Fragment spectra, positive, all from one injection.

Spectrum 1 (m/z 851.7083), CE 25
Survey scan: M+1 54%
81.0703	9	C6H9+
83.0858	7	C6H11+
95.0859	9	C7H11+
97.1015	6	C7H13+
109.1011	6	C8H13+
121.1012	8	C9H13+
135.1165	7	C10H15+
237.2208	7	C16H29O+
265.2524	5	C18H33O+
547.4713	44
569.4528	73	C35H62NaO4+
575.5019	64	C35H68NaO4+
597.4842	98	C37H66NaO4+
851.7072	999	precursor
Assignment: C53H96NaO6+; most likely C53H96O6 as [M+Na]+. No structure assigned. Estimated probability 0.93. Retention 16.9 min.

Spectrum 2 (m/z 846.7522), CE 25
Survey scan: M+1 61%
81.0703	76	C6H9+
83.0859	66	C6H11+
95.0857	83	C7H11+
97.1015	56	C7H13+
109.1012	52	C8H13+
111.1169	32
121.1012	66	C9H13+
123.1168	46	C9H15+
135.1166	70	C10H15+
149.1321	40	C11H17+
219.2104	31
237.2207	87	C16H29O+
265.2521	60	C18H33O+
547.4710	679	C35H63O4+
575.5021	999	C37H67O4+
603.5337	75	C39H71O4+
Assignment: triacylglycerol; TG 50:3; C53H96O6; [M+NH4]+. Retention 16.9 min.

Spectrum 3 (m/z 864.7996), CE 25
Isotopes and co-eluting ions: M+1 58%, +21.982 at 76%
88.1123	999
95.0857	31
197.0805	99	C10H13O4+
262.2520	80
577.5156	31
Assignment: Ion formula C54H106NO6+; adduct and structure open. Estimated probability 0.97. Retention 16.9 min.

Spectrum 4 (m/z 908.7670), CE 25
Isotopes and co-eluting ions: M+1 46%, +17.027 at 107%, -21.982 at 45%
79.0546	49	C6H7+
81.0703	132	C6H9+
83.0859	82	C6H11+
85.1013	47	C6H13+
91.0544	38
93.0703	51	C7H9+
95.0857	180	C7H11+
97.1014	60	C7H13+
105.0702	39
107.0853	41	C8H11+
109.1012	104	C8H13+
111.1170	39
117.0699	36
119.0856	54	C9H11+
121.1012	89	C9H13+
123.1167	61	C9H15+
131.0853	48	C10H11+
133.1006	39
135.1165	65	C10H15+
145.1010	40	C11H13+
149.1324	52	C11H17+
159.1166	38
171.1164	31
227.1786	30
239.2364	34
251.2362	36
293.2261	69	C22H29+
311.2347	74
313.2727	58
325.2724	31
563.5020	999	C36H67O4+
609.4854	56
623.5019	134	C41H67O4+
635.5021	133	C42H67O4+
649.5134	62
Assignment: Lipid: TG 55:7 (C58H98O6, [M+NH4]+). Retention 16.9 min.

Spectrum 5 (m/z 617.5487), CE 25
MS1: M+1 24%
79.0546	17	C6H7+
81.0703	161	C6H9+
83.0859	165	C6H11+
85.0649	9	C5H9O+
85.1015	29	C6H13+
93.0701	36	C7H9+
95.0858	202	C7H11+
97.0649	8
97.1014	152	C7H13+
99.0805	9	C6H11O+
107.0857	30	C8H11+
109.1013	133	C8H13+
111.0802	11	C7H11O+
111.1169	83	C8H15+
113.0959	13	C7H13O+
121.1011	99	C9H13+
123.1168	62	C9H15+
125.1325	20	C9H17+
127.1116	16	C8H15O+
135.1166	107	C10H15+
137.1322	25	C10H17+
139.1109	8
149.1323	60	C11H17+
151.1478	21	C11H19+
153.1268	11	C10H17O+
163.1478	25	C12H19+
165.1636	20	C12H21+
177.1630	13	C13H21+
179.1790	9	C13H23+
191.1794	10	C14H23+
247.2420	33	C18H31+
261.2560	29
265.2521	83	C18H33O+
279.2675	81	C19H35O+
617.5482	999	precursor
Assignment: Ion formula C40H73O4+; adduct and structure open. Class: Glycerolipids. Estimated probability 0.99. Retention 16.9 min.

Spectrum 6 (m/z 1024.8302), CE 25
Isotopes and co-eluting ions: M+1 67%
79.0546	52	C6H7+
81.0703	103	C6H9+
83.0861	34
86.0967	37
91.0545	74	C7H7+
93.0703	70	C7H9+
95.0859	115	C7H11+
97.1012	30
105.0700	48	C8H9+
107.0857	51	C8H11+
109.1015	53	C8H13+
117.0697	45	C9H9+
119.0855	58	C9H11+
121.1013	84	C9H13+
131.0855	72	C10H11+
133.1010	42	C10H13+
135.1168	57	C10H15+
145.1011	53	C11H13+
147.1170	34
149.1324	31
157.1013	33
159.1165	44	C12H15+
161.1319	37
171.1170	36
173.1320	38
184.0730	999	C9H12O4+•
185.0767	84
201.1634	37
339.2912	33
649.5176	127	C43H69O4+
679.5650	331	C45H75O4+
725.5490	98	C49H73O4+
826.6973	32
Assignment: Level 4: C67H106O6 | [M+NH4]+. Retention 16.9 min.

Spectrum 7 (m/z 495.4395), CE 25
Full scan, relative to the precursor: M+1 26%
81.0703	119	C6H9+
83.0859	88	C6H11+
85.1016	146	C6H13+
95.0858	245	C7H11+
97.1015	65	C7H13+
99.1167	11	C7H15+
109.1013	181	C8H13+
111.1171	38	C8H15+
123.1169	77	C9H15+
125.1323	8
137.1321	33	C10H17+
151.1479	12	C11H19+
165.1630	13	C12H21+
183.1742	115	C12H23O+
193.1961	9
211.2054	110	C14H27O+
239.2361	51
383.1405	12
439.2022	16
495.4398	999	precursor
Assignment: Best ion formula, uncertain: C31H59O4+. Estimated probability 0.80. Retention 16.9 min.

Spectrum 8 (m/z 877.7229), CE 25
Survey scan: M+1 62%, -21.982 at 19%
81.0703	12	C6H9+
83.0859	7	C6H11+
95.0857	12	C7H11+
97.1015	7	C7H13+
109.1016	7	C8H13+
121.1011	7	C9H13+
135.1170	6	C10H15+
237.2218	5	C16H29O+
265.2515	6
573.4857	32	C35H66NaO4+
575.5020	30
595.4687	63	C37H64NaO4+
597.4844	47	C37H66NaO4+
601.5188	30
623.5002	57	C39H68NaO4+
877.7230	999	precursor
Assignment: C55H98NaO6+; most likely C55H98O6 as [M+Na]+. No structure assigned. Estimated probability 0.93. Retention 17.0 min.

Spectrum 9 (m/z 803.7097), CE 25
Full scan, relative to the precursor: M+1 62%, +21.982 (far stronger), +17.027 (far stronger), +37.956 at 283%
81.0702	304	C6H9+
83.0858	265	C6H11+
85.1016	134	C6H13+
93.0699	64	C7H9+
95.0858	428	C7H11+
97.1013	220	C7H13+
107.0857	65	C8H11+
109.1013	290	C8H13+
111.1171	110	C8H15+
121.1012	213	C9H13+
123.1168	206	C9H15+
135.1167	199	C10H15+
137.1320	103	C10H17+
149.1320	113	C11H17+
184.0728	269	C9H12O4+•
211.2052	95	C14H27O+
219.2103	94	C16H27+
237.2210	167	C16H29O+
239.2372	82	C16H31O+
247.2421	54	C18H31+
265.2516	93
285.2412	162
311.2574	129	C19H35O3+
313.2726	207
339.2890	74	C21H39O3+
473.4337	87
501.4663	75	C34H61O2+
521.4554	564	C33H61O4+
523.4720	100	C33H63O4+
547.4707	561
549.4869	999	C35H65O4+
575.5023	489	C37H67O4+
577.5178	121	C37H69O4+
603.5353	72	C39H71O4+
785.6979	131
803.7089	816	precursor
Assignment: Best ion formula, uncertain: C51H95O6+. Retention 17.0 min.

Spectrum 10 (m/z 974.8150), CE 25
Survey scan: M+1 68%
79.0547	148	C6H7+
81.0703	416	C6H9+
83.0859	165	C6H11+
91.0545	182	C7H7+
93.0701	222	C7H9+
95.0858	451	C7H11+
97.1015	103	C7H13+
105.0700	144	C8H9+
107.0856	185	C8H11+
109.1013	258	C8H13+
117.0699	111	C9H9+
119.0856	174	C9H11+
121.1012	305	C9H13+
123.1168	124	C9H15+
131.0854	170	C10H11+
133.1011	177	C10H13+
135.1166	215	C10H15+
145.1010	134	C11H13+
147.1165	134	C11H15+
149.1322	133	C11H17+
159.1165	145	C12H15+
161.1322	134	C12H17+
163.1479	109	C12H19+
171.1167	111	C13H15+
173.1322	99	C13H17+
201.1638	99	C15H21+
241.1956	101	C18H25+
265.2518	110	C18H33O+
337.2746	133	C21H37O3+
339.2872	211
601.5175	999
627.5326	178
651.5311	113
653.5473	95
675.5334	427	C45H71O4+
677.5493	338	C45H73O4+
Assignment: [M+NH4]+ of TG 60:9, C63H104O6 (rule-based lipid annotation). Retention 17.0 min.

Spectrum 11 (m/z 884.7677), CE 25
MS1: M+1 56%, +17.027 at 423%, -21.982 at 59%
81.0703	318	C6H9+
83.0861	176	C6H11+
85.1013	118	C6H13+
91.0545	112	C7H7+
93.0702	161	C7H9+
95.0858	420	C7H11+
97.1014	150	C7H13+
107.0858	120	C8H11+
109.1012	268	C8H13+
119.0855	127	C9H11+
121.1011	284	C9H13+
123.1165	139	C9H15+
131.0854	134	C10H11+
133.1012	124	C10H13+
135.1166	218	C10H15+
145.1010	103	C11H13+
147.1167	102	C11H15+
149.1320	110	C11H17+
201.1640	116	C15H21+
203.1790	250	C15H23+
269.2255	160
287.2358	135
311.2571	161
313.2773	164	C22H35N+•
325.2737	153	C20H37O3+
339.2880	215
537.4846	281
561.4877	210	C36H65O4+
563.5021	999	C36H67O4+
575.5021	557	C37H67O4+
585.4869	273	C38H65O4+
589.5169	155
599.5015	189
611.5019	416	C40H67O4+
613.5181	192	C40H69O4+
625.5194	250	C41H69O4+
Assignment: [M+NH4]+ of TG 53:5, C56H98O6 (rule-based lipid annotation). Retention 17.0 min.

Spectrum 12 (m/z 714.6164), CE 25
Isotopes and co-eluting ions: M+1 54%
95.0858	40	C7H11+
109.1014	45	C8H13+
135.1167	81	C10H15+
147.1166	105	C11H15+
149.1323	47	C11H17+
161.1322	119	C12H17+
175.1479	57	C13H19+
189.1633	40	C14H21+
203.1792	34
215.1791	36
233.2262	37
243.2103	56	C18H27+
257.2258	33
259.2417	35
287.2730	36
369.3508	999	C27H45+
Assignment: Level 3: CE 22:6 | C49H76O2 | [M+NH4]+. Retention 17.0 min.

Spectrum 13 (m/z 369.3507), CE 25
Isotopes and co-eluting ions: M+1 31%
81.0704	47	C6H9+
83.0859	35	C6H11+
95.0858	67	C7H11+
97.1013	31	C7H13+
107.0858	26	C8H11+
109.1013	68	C8H13+
111.1169	25	C8H15+
119.0858	17	C9H11+
121.1011	34	C9H13+
123.1169	46	C9H15+
133.1012	30	C10H13+
135.1166	102	C10H15+
137.1325	21	C10H17+
147.1165	159	C11H15+
149.1323	52	C11H17+
161.1322	142	C12H17+
163.1478	25	C12H19+
165.1632	18	C12H21+
175.1476	59	C13H19+
179.1793	19	C13H23+
187.1476	19	C14H19+
189.1635	41	C14H21+
201.1634	29	C15H21+
203.1793	32	C15H23+
215.1791	58	C16H23+
217.1956	19	C16H25+
219.2101	22	C16H27+
229.1951	30	C17H25+
233.2255	29
243.2101	61	C18H27+
247.2420	20	C18H31+
257.2260	37	C19H29+
259.2410	45
273.2576	32	C20H33+ loss of C7H12
287.2735	35	C21H35+ loss of C6H10
369.3508	999	precursor
Assignment: Ion formula C27H45+; adduct and structure open. Class: Steroids and steroid derivatives. Estimated probability 1.00. Retention 17.0 min.

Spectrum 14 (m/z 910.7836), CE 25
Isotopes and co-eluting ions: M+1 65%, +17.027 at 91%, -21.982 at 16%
79.0546	178	C6H7+
81.0703	509	C6H9+
83.0859	267	C6H11+
91.0545	194	C7H7+
93.0702	264	C7H9+
95.0858	619	C7H11+
97.1015	242	C7H13+
105.0699	167	C8H9+
107.0857	193	C8H11+
109.1012	391	C8H13+
117.0697	162	C9H9+
119.0853	218	C9H11+
121.1012	330	C9H13+
123.1167	204	C9H15+
131.0853	239	C10H11+
133.1009	182	C10H13+
135.1167	283	C10H15+
145.1011	193	C11H13+
147.1165	141	C11H15+
149.1321	146	C11H17+
159.1167	165	C12H15+
173.1323	154	C13H17+
201.1631	227	C15H21+
203.1791	303	C15H23+
269.2269	200	C20H29+
287.2361	162
313.2513	170
325.2733	254	C20H37O3+
339.2885	378
563.5018	917
577.5175	410
589.5181	999	C38H69O4+
611.5014	673
625.5178	569	C41H69O4+
637.5176	533	C42H69O4+
651.5316	238
Assignment: Level 3: TG 55:6 | C58H100O6 | [M+NH4]+. Retention 17.0 min.

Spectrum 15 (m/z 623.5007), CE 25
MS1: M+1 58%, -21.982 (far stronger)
79.0546	91	C6H7+
81.0703	149	C6H9+
83.0859	91	C6H11+
85.1015	92	C6H13+
91.0545	117	C7H7+
93.0702	111	C7H9+
95.0858	199	C7H11+
97.1014	54	C7H13+
105.0700	79	C8H9+
107.0856	61	C8H11+
109.1013	111	C8H13+
117.0699	70	C9H9+
119.0855	92	C9H11+
121.1011	55	C9H13+
123.1168	59	C9H15+
129.0698	38	C10H9+
131.0853	105	C10H11+
133.1010	60	C10H13+
135.1166	32	C10H15+
137.1322	26	C10H17+
143.0852	40	C11H11+
145.1009	72	C11H13+
147.1166	37	C11H15+
157.1010	35	C12H13+
159.1164	54	C12H15+
161.1321	28	C12H17+
171.1166	39	C13H15+
173.1320	34	C13H17+
183.1166	23	C14H15+
185.1320	27	C14H17+
199.1477	24	C15H19+
201.1634	36	C15H21+
239.2364	69	C16H31O+
293.2255	45
313.2730	152	C19H37O3+
623.5016	999	precursor
Assignment: C41H67O4+; most likely C41H68O5 as [M+H-H2O]+. No structure assigned. Estimated probability 0.94. Retention 17.0 min.

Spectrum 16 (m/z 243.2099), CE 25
81.0703	24	C6H9+
83.0859	7	C6H11+
91.0545	6	C7H7+
93.0701	10	C7H9+
95.0859	45	C7H11+
105.0700	14	C8H9+
107.0857	26	C8H11+
109.1013	34	C8H13+
119.0855	16	C9H11+
121.1012	29	C9H13+
123.0804	14
123.1166	11	C9H15+
131.0853	6	C10H11+
133.1010	42	C10H13+
135.1166	73	C10H15+
145.1009	9	C11H13+ loss of C7H14
147.1165	100	C11H15+ loss of C7H12
149.1323	33	C11H17+ loss of C7H10
151.0753	7
159.1165	17	C12H15+ loss of C6H12
161.1322	90	C12H17+ loss of C6H10
163.1481	6	C12H19+ loss of C6H8
173.1323	23	C13H17+ loss of C5H10
175.1476	7	C13H19+ loss of C5H8
177.9560	6
187.1480	46	C14H19+ loss of C4H8
201.1113	6
201.1643	15	C15H21+ loss of C3H6
215.1792	10	C16H23+ loss of C2H4
243.2102	999	precursor
Assignment: Ion formula C18H27+; adduct and structure open. Estimated probability 1.00. Retention 17.1 min.

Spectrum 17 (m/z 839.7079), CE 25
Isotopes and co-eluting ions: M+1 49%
81.0703	9	C6H9+
83.0858	7	C6H11+
95.0859	12	C7H11+
97.1013	7	C7H13+
109.1014	8	C8H13+
121.1010	6	C9H13+
535.4713	31
549.4880	19	C35H65O4+
557.4531	47	C34H62NaO4+
561.4887	10	C36H65O4+
563.5023	21
571.4694	29	C35H64NaO4+
575.4993	10
583.4695	17	C36H64NaO4+
585.4843	33	C36H66NaO4+
589.5168	14	C36H70NaO4+
597.4846	18	C37H66NaO4+
611.4991	21
839.7075	999	precursor
Assignment: C52H96NaO6+; most likely C52H96O6 as [M+Na]+. No structure assigned. Estimated probability 0.97. Retention 17.1 min.

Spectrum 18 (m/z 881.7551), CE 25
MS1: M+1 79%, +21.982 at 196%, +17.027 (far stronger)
81.0703	148	C6H9+
83.0859	101	C6H11+
93.0701	60	C7H9+
95.0858	174	C7H11+
97.1014	94	C7H13+
107.0857	55	C8H11+
109.1013	124	C8H13+
119.0856	47	C9H11+
121.1012	113	C9H13+
123.1168	74	C9H15+
135.1167	118	C10H15+
137.1322	45	C10H17+
147.1167	44	C11H15+
149.1323	62	C11H17+
161.1324	44	C12H17+
163.1479	44	C12H19+
261.2210	162	C18H29O+
265.2519	63	C18H33O+
289.2521	145	C20H33O+
311.2643	48
312.2395	47
315.2671	74
317.2472	45	C21H33O2+
339.2891	165	C21H39O3+
525.4658	115	C36H61O2+
543.4764	73	C36H63O3+
549.4864	49	C35H65O4+
553.5042	72
575.5026	93	C37H67O4+
599.5021	435	C39H67O4+
601.5173	55
603.5334	94	C39H71O4+
625.5150	65
627.5333	121	C41H71O4+
863.7453	131
881.7548	999	precursor
Assignment: C57H101O6+; most likely C57H100O6 as [M+H]+. No structure assigned. Estimated probability 0.90. Retention 17.1 min.

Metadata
Source: Homo sapiens
Mass spectrometer: ABI Sciex 6600 TripleTOF
Genotype: wild type
Material: Cultured cells
Strain: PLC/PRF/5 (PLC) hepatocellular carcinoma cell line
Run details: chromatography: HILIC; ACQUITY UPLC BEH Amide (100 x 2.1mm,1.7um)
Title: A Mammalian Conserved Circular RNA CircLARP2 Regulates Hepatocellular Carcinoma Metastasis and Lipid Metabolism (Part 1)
